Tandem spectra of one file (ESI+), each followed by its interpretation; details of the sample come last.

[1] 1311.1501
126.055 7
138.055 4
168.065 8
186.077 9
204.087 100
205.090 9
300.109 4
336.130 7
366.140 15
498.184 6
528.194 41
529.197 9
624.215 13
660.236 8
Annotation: Unassigned. tR 7.5 min.

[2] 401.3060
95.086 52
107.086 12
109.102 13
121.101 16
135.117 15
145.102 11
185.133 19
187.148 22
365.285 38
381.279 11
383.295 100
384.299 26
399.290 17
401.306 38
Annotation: Level 3: related to the [M+H-H2O]+ ion of a known compound, CC(CCC(=O)O)C1CCC2C3CC(=O)C4CC(O)CCC4(C)C3CCC12C, with +C2H4 (+28.0313 Da). 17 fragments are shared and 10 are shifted. Ion formula C26H41O3+. Treat the relationship as a lead only. tR 7.6 min.
Assigned peaks: 95.086 C7H11+ | 107.086 C8H11+ | 109.102 C8H13+ | 121.101 C9H13+ | 135.117 C10H15+ | 145.102 C11H13+ | 185.133 C14H17+ | 187.148 C14H19+ | 365.285 C26H37O+ (2 H2O lost) | 383.295 C26H39O2+ (H2O lost) | 401.306 C26H41O3+ precursor

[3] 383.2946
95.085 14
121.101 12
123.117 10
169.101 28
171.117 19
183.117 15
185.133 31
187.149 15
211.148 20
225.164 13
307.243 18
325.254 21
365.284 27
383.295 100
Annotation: Composition C26H39O2+; not identified further. (p = 1.00) Possibly an in-source product of scan 2. tR 7.6 min.
Assigned peaks: 95.085 C7H11+ | 121.101 C9H13+ | 123.117 C9H15+ | 169.101 C13H13+ | 171.117 C13H15+ | 183.117 C14H15+ | 185.133 C14H17+ | 187.149 C14H19+ | 211.148 C16H19+ | 225.164 C17H21+ | 307.243 C23H31+ (C3H8O2 lost) | 325.254 C23H33O+ (C3H6O lost) | 365.284 C26H37O+ (H2O lost) | 383.295 C26H39O2+ precursor

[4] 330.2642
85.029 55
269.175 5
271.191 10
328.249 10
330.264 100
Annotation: Composition C18H36NO4+; not identified further. (p = 1.00). tR 7.8 min.
Assigned peaks: 85.029 C4H5O2+ | 271.191 C15H27O4+ (C3H9N lost) | 330.264 C18H36NO4+ precursor

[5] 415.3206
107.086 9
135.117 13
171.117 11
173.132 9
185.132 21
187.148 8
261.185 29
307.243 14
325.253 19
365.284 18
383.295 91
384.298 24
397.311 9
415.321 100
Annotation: Composition C27H43O3+; not identified further. (p = 1.00). tR 8.0 min.
Assigned peaks: 107.086 C8H11+ | 135.117 C10H15+ | 171.117 C13H15+ | 173.132 C13H17+ | 185.132 C14H17+ | 187.148 C14H19+ | 261.185 C17H25O2+ | 325.253 C23H33O+ (C4H10O2 lost) | 365.284 C26H37O+ (CH6O2 lost) | 383.295 C26H39O2+ (CH4O lost) | 397.311 C27H41O2+ (H2O lost) | 415.321 C27H43O3+ precursor

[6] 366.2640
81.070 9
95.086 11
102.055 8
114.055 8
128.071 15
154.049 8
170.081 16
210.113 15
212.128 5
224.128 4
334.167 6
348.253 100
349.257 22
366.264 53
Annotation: Ion formula probably C21H36NO4+. (p = 0.61). tR 8.1 min.
Assigned peaks: 81.070 C6H9+ | 95.086 C7H11+ | 102.055 C4H8NO2+ | 114.055 C5H8NO2+ | 128.071 C6H10NO2+ | 154.049 C7H8NO3+ | 170.081 C8H12NO3+ | 210.113 C11H16NO3+ | 212.128 C11H18NO3+ | 224.128 C12H18NO3+ | 348.253 C21H34NO3+ (H2O lost) | 366.264 C21H36NO4+ precursor

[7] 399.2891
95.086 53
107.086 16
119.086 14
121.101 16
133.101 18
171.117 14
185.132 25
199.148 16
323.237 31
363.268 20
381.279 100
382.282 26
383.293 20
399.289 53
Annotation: Composition C26H39O3+; not identified further. (p = 1.00). tR 8.2 min.
Assigned peaks: 95.086 C7H11+ | 107.086 C8H11+ | 119.086 C9H11+ | 121.101 C9H13+ | 133.101 C10H13+ | 171.117 C13H15+ | 185.132 C14H17+ | 199.148 C15H19+ | 323.237 C23H31O+ (C3H8O2 lost) | 363.268 C26H35O+ (2 H2O lost) | 381.279 C26H37O2+ (H2O lost) | 399.289 C26H39O3+ precursor

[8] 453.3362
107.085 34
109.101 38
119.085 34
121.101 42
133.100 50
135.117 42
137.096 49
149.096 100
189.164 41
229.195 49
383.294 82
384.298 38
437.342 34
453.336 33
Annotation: Composition C30H45O3+; not identified further. (p = 0.99). tR 8.5 min.
Assigned peaks: 107.085 C8H11+ | 109.101 C8H13+ | 119.085 C9H11+ | 121.101 C9H13+ | 133.100 C10H13+ | 135.117 C10H15+ | 137.096 C9H13O+ | 149.096 C10H13O+ | 189.164 C14H21+ | 229.195 C17H25+ | 383.294 C26H39O2+ (C4H6O lost) | 453.336 C30H45O3+ precursor

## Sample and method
Sample origin: Melophlus (sponge)
Method: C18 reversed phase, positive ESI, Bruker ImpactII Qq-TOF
Setting: Guam
Extract: dichloromethane-methanol (1:1)
Material: frozen sponge tissue
Study: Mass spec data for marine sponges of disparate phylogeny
Tags: Marine sponge, Natural products
